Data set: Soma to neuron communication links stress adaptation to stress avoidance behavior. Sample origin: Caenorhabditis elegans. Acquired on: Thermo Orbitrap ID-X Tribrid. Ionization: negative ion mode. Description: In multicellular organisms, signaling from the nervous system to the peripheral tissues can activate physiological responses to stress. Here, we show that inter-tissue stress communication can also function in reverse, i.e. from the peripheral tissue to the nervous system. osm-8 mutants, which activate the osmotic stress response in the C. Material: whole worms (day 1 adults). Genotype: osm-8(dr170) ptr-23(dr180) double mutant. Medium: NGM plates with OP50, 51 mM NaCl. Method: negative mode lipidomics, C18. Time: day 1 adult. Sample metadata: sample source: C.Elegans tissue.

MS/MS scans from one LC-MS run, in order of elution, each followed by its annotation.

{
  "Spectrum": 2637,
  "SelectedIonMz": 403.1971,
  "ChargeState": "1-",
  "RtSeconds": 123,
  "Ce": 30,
  "peak_list": [[59.0139, 100, "C2H3O2-"], [61.9886, 25], [62.9451, 25], [64.0916, 28], [97.0660, 25, "C6H9O-"], [113.0610, 27, "C6H9O2-"], [403.1992, 37, "C19H31O9- (precursor)"]]
}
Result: Ion formula C19H31O9-; adduct and structure open.

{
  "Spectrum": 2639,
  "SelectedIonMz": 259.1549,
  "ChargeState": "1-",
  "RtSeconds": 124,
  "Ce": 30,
  "peak_list": [[57.0346, 18, "C3H5O-"], [59.0138, 38, "C2H3O2-"], [83.0423, 12], [87.0086, 100, "C3H3O3-"], [99.0452, 26, "C5H7O2-"], [109.1409, 13], [113.0611, 20, "C6H9O2-"], [143.0479, 13], [259.1533, 27, "C13H23O5- (precursor)"]]
}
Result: Ion formula C13H23O5-; adduct and structure open.

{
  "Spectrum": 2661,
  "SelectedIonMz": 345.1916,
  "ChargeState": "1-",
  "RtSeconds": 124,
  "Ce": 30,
  "peak_list": [[57.0345, 17, "C3H5O-"], [59.0138, 100, "C2H3O2-"], [60.9539, 15], [87.0087, 28, "C3H3O3-"], [100.9541, 14], [113.0602, 19, "C6H9O2-"]]
}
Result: Ion formula C17H29O7-; adduct and structure open.

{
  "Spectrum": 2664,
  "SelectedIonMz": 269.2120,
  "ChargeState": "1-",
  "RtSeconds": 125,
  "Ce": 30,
  "peak_list": [[57.0345, 2, "C3H5O-"], [59.0138, 3, "C2H3O2-"], [72.9929, 4, "C2HO3-"], [87.0086, 2, "C3H3O3-"], [97.0656, 2, "C6H9O-"], [99.0448, 2, "C5H7O2-"], [143.0709, 3, "C7H11O3-"], [225.1503, 2, "C13H21O3- (loss of C3H8)"], [225.2230, 3, "C15H29O- (loss of CO2)"], [269.2129, 100, "C16H29O3- (precursor)"]]
}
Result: Ion C16H29O3-, likely [M-H]- of C16H30O3; structure open.

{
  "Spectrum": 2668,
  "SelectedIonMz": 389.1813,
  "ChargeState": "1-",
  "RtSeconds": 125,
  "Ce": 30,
  "peak_list": [[59.0137, 100, "C2H3O2-"], [87.0092, 16, "C3H3O3-"], [99.0451, 13, "C5H7O2-"], [143.0719, 13, "C7H11O3-"], [339.8639, 14]]
}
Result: Ion formula C18H29O9-; adduct and structure open.

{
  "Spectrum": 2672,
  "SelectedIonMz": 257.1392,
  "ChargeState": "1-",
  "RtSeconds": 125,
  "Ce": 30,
  "peak_list": [[59.0139, 51, "C2H3O2-"], [87.0088, 43, "C3H3O3-"], [109.8616, 27], [153.0924, 53, "C9H13O2-"], [257.1406, 100, "C13H21O5- (precursor)"]]
}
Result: Ion formula C13H21O5-; adduct and structure open.

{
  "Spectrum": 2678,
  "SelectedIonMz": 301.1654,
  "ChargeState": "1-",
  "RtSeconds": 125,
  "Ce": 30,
  "peak_list": [[59.0139, 100, "C2H3O2-"], [87.0088, 26, "C3H3O3-"], [301.1651, 35, "C15H25O6- (precursor)"]]
}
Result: Ion formula C15H25O6-; adduct and structure open.

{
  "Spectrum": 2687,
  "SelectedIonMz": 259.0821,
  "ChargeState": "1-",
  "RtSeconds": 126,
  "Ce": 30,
  "peak_list": [[59.0139, 52, "C2H3O2-"], [76.9348, 15], [87.0086, 100, "C3H3O3-"], [99.0448, 28, "C5H7O2-"], [111.0816, 15, "C7H11O-"], [143.0721, 23, "C7H11O3-"], [153.0935, 16], [238.9777, 13], [259.0844, 23, "C11H15O7- (precursor)"]]
}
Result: Ion formula C11H15O7-; adduct and structure open.

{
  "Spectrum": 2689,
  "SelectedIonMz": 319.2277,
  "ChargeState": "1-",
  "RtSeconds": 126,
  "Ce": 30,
  "peak_list": [[59.0140, 100, "C2H3O2-"], [82.9368, 20], [87.0089, 40, "C3H3O3-"], [130.0019, 23], [148.0877, 20], [319.2250, 27, "C20H31O3- (precursor)"]]
}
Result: Ion C20H31O3-, likely [M-H]- of C20H32O3; structure open.

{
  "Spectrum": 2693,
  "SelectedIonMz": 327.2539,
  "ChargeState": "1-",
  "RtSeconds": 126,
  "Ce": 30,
  "peak_list": [[59.0138, 100, "C2H3O2-"], [73.8921, 7], [186.7829, 7], [327.2549, 19, "C19H35O4- (precursor)"]]
}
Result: Ion formula C19H35O4-; adduct and structure open.

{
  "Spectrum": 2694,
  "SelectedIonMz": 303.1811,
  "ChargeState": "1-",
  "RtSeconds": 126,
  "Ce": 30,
  "peak_list": [[59.0139, 100, "C2H3O2-"], [87.0085, 54, "C3H3O3-"], [185.0345, 31], [284.9734, 49]]
}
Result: Ion formula C15H27O6-; adduct and structure open.

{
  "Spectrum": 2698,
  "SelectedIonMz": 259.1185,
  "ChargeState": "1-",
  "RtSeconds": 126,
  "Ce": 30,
  "peak_list": [[57.0346, 15, "C3H5O-"], [59.0138, 62, "C2H3O2-"], [73.0294, 15, "C3H5O2-"], [87.0086, 100, "C3H3O3-"], [97.0657, 9, "C6H9O-"], [99.0451, 22, "C5H7O2-"], [111.0813, 15, "C7H11O-"], [113.0607, 13, "C6H9O2-"], [143.0712, 19, "C7H11O3-"], [259.1193, 99, "C12H19O6- (precursor)"]]
}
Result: Ion formula C12H19O6-; adduct and structure open.

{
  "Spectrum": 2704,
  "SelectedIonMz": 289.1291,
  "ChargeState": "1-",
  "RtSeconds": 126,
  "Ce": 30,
  "peak_list": [[57.0346, 16, "C3H5O-"], [59.0138, 100, "C2H3O2-"], [87.0090, 25, "C3H3O3-"], [97.0662, 14, "C6H9O-"], [113.0614, 22, "C6H9O2-"], [289.1304, 20, "C13H21O7- (precursor)"]]
}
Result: Tentative composition C13H21O7-.

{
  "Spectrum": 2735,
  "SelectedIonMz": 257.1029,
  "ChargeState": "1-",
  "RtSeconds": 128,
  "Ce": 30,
  "peak_list": [[87.0091, 50, "C3H3O3-"], [137.0605, 40, "C8H9O2-"], [153.0926, 74, "C9H13O2-"], [257.1052, 100, "C12H17O6- (precursor)"]]
}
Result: Ion formula C12H17O6-; adduct and structure open.

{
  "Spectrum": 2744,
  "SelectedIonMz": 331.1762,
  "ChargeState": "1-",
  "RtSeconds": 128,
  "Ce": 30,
  "peak_list": [[59.0138, 100, "C2H3O2-"], [78.0056, 10], [87.0089, 15, "C3H3O3-"], [113.0610, 11, "C6H9O2-"], [271.1200, 17], [331.1767, 20, "C16H27O7- (precursor)"]]
}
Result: Ion formula C16H27O7-; adduct and structure open.

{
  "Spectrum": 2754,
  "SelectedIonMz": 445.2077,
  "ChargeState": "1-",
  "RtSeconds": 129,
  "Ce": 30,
  "peak_list": [[59.0139, 100, "C2H3O2-"], [92.1185, 24], [99.0456, 26, "C5H7O2-"], [118.0689, 23], [330.9811, 24], [381.8485, 25]]
}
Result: Ion formula C21H33O10-; adduct and structure open. Another ion of the same compound would help confirm this.

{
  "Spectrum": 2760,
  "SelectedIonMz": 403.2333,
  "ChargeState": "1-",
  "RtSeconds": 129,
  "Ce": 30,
  "peak_list": [[59.0139, 100, "C2H3O2-"], [97.0653, 35, "C6H9O-"], [107.1246, 23], [113.0606, 53, "C6H9O2-"], [125.8706, 24]]
}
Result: Ion formula C20H35O8-; adduct and structure open.

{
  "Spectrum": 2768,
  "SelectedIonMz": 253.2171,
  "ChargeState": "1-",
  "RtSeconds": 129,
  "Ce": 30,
  "peak_list": [[143.1278, 8], [209.1553, 48, "C13H21O2- (loss of C3H8)"], [242.0552, 9], [253.2176, 100, "C16H29O2- (precursor)"]]
}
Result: Ion formula C16H29O2-; adduct and structure open. Possibly formed in the source.

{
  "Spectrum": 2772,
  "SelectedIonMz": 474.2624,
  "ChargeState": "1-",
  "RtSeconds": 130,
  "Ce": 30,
  "peak_list": [[59.0139, 23, "C2H3O2-"], [102.0973, 10], [137.1201, 15], [196.0384, 18, "C5H11NO5P-"], [249.7514, 10], [277.2183, 100, "C18H29O2-"], [409.0363, 11]]
}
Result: LPE 18:3, C23H42NO7P, [M-H]-; lysophosphatidylethanolamine by its class-specific fragments. Double-bond position and branching are not determined.

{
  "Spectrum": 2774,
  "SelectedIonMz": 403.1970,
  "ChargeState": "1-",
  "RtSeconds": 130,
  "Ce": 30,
  "peak_list": [[59.0138, 100, "C2H3O2-"], [87.0088, 23, "C3H3O3-"], [97.0656, 16, "C6H9O-"], [113.0616, 28, "C6H9O2-"], [131.1481, 13]]
}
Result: Ion formula C19H31O9-; adduct and structure open.

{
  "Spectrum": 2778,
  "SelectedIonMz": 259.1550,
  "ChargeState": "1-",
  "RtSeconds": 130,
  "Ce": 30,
  "peak_list": [[59.0140, 41, "C2H3O2-"], [70.9561, 15], [87.0085, 100, "C3H3O3-"], [99.0454, 28, "C5H7O2-"], [143.0717, 20, "C7H11O3-"], [153.0914, 17, "C9H13O2-"], [178.7957, 15], [259.1561, 44, "C13H23O5- (precursor)"]]
}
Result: Ion formula C13H23O5-; adduct and structure open.

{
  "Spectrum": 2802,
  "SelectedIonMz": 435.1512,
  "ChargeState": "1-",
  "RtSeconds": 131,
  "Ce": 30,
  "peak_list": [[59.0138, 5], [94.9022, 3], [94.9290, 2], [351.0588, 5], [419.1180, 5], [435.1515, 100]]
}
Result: No annotation.

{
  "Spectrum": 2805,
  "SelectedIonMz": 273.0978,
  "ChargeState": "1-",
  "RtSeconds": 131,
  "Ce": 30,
  "peak_list": [[59.0138, 74, "C2H3O2-"], [80.0270, 18, "C5H4O-•"], [99.0458, 15, "C5H7O2-"], [125.0974, 17, "C8H13O-"], [151.8737, 16], [213.0763, 100, "C10H13O5- (loss of C2H4O2)"], [273.0982, 79, "C12H17O7- (precursor)"]]
}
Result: Ion formula C12H17O7-; adduct and structure open.

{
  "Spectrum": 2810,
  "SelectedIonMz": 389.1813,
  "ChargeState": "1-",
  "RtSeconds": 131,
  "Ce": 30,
  "peak_list": [[59.0137, 100, "C2H3O2-"], [87.0092, 14, "C3H3O3-"], [228.1569, 12], [275.2404, 13], [280.8625, 13]]
}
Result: Ion formula C18H29O9-; adduct and structure open.

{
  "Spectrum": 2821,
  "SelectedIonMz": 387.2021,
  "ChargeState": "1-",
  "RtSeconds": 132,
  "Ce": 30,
  "peak_list": [[59.0138, 100, "C2H3O2-"], [87.0087, 28, "C3H3O3-"], [151.9928, 19], [387.2031, 60, "C19H31O8- (precursor)"]]
}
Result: Ion formula C19H31O8-; adduct and structure open.

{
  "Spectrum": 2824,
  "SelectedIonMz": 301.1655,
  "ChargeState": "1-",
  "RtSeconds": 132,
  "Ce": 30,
  "peak_list": [[55.9829, 19], [57.0347, 18, "C3H5O-"], [59.0138, 100, "C2H3O2-"], [87.0091, 21, "C3H3O3-"], [148.0553, 18], [179.8910, 18], [301.1671, 30, "C15H25O6- (precursor)"]]
}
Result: Ion formula C15H25O6-; adduct and structure open.

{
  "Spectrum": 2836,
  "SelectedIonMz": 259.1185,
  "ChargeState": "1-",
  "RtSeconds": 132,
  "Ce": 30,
  "peak_list": [[59.0138, 56, "C2H3O2-"], [87.0088, 94, "C3H3O3-"], [99.0456, 19, "C5H7O2-"], [111.0816, 22, "C7H11O-"], [142.9433, 14], [158.0347, 18], [251.7622, 14], [259.1191, 100, "C12H19O6- (precursor)"]]
}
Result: Ion formula C12H19O6-; adduct and structure open.

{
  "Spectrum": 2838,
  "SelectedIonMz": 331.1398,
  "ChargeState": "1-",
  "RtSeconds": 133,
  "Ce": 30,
  "peak_list": [[59.0139, 100, "C2H3O2-"], [61.9883, 9], [87.0087, 11, "C3H3O3-"], [119.9264, 8], [271.1193, 10, "C13H19O6- (loss of C2H4O2)"]]
}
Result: Ion formula C15H23O8-; adduct and structure open.

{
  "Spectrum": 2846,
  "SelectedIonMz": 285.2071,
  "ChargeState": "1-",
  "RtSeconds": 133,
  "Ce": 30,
  "peak_list": [[50.9362, 25], [59.0138, 69, "C2H3O2-"], [87.0087, 35, "C3H3O3-"], [267.1996, 25], [285.2074, 100, "C16H29O4- (precursor)"]]
}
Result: Ion formula C16H29O4-; adduct and structure open.

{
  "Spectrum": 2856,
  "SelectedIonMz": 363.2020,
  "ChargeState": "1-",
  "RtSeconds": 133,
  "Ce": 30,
  "peak_list": [[59.0141, 100, "C2H3O2-"], [73.0291, 41, "C3H5O2-"], [99.0458, 38, "C5H7O2-"], [104.0877, 27], [132.9577, 28]]
}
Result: Ion formula C17H31O8-; adduct and structure open.
